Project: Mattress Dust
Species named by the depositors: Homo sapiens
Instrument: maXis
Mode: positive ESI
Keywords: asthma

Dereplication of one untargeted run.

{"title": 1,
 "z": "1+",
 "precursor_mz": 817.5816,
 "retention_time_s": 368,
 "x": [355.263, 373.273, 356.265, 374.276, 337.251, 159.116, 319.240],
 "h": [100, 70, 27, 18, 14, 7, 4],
 "label": ["C24H35O2+", "C24H37O3+", "", "", "C24H33O+", "C12H15+", "C24H31+"]}
The ion is C48H81O10+. Class: Steroids and steroid derivatives.
Structure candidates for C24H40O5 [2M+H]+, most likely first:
- cholic acid, CC(CCC(=O)O)C1CCC2C3C(O)CC4CC(O)CCC4(C)C3CC(O)C12C 0.30
- not listed 0.70

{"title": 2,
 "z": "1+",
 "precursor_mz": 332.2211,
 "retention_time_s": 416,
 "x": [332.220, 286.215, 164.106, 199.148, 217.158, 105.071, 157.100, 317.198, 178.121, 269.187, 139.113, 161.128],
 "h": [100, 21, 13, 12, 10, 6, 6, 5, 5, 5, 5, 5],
 "label": ["C20H30NO3+ (precursor)", "C19H28NO+ loss of CH2O2", "C10H14NO+", "C15H19+", "C15H21O+", "C8H9+", "C12H13+", "", "C11H16NO+", "C19H25O+ loss of CH5NO2", "C9H15O+", ""]}
Tentative composition C20H30NO3+.

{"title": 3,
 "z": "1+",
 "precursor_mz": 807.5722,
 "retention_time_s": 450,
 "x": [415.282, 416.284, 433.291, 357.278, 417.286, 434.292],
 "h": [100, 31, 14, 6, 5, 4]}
The ion is C48H80NaO8+.

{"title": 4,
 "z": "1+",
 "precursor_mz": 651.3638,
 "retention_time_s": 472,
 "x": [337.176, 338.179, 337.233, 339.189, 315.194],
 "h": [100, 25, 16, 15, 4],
 "label": ["", "", "", "C20H28NaO3+", ""]}
The ion is C40H52NaO6+. Class: Prenol lipids.

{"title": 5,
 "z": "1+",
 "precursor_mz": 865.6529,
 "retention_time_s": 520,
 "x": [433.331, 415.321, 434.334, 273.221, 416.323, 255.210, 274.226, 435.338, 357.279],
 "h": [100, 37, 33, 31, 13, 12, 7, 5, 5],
 "label": ["C27H45O4+", "C27H43O3+", "", "C19H29O+", "", "C19H27+", "", "", "C24H37O2+"]}
The ion is C54H89O8+.

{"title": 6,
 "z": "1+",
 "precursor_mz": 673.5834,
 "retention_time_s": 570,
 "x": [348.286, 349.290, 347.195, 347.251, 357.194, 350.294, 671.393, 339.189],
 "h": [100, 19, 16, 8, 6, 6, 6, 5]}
The ion is C40H78N2NaO4+.

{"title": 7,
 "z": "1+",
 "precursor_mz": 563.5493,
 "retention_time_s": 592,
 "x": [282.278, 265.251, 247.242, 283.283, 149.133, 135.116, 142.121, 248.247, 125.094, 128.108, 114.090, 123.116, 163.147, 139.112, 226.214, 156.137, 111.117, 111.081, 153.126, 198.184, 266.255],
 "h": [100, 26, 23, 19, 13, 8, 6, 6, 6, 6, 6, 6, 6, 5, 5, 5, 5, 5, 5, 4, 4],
 "label": ["C18H36NO+", "C18H33O+", "C18H31+", "", "C11H17+", "C10H15+", "C8H16NO+", "", "C8H13O+", "C7H14NO+", "C6H12NO+", "C9H15+", "C12H19+", "C9H15O+", "C14H28NO+", "C9H18NO+", "C8H15+", "C7H11O+", "C10H17O+", "C12H24NO+", ""]}
The ion is C36H71N2O2+. Class: Fatty Acyls.
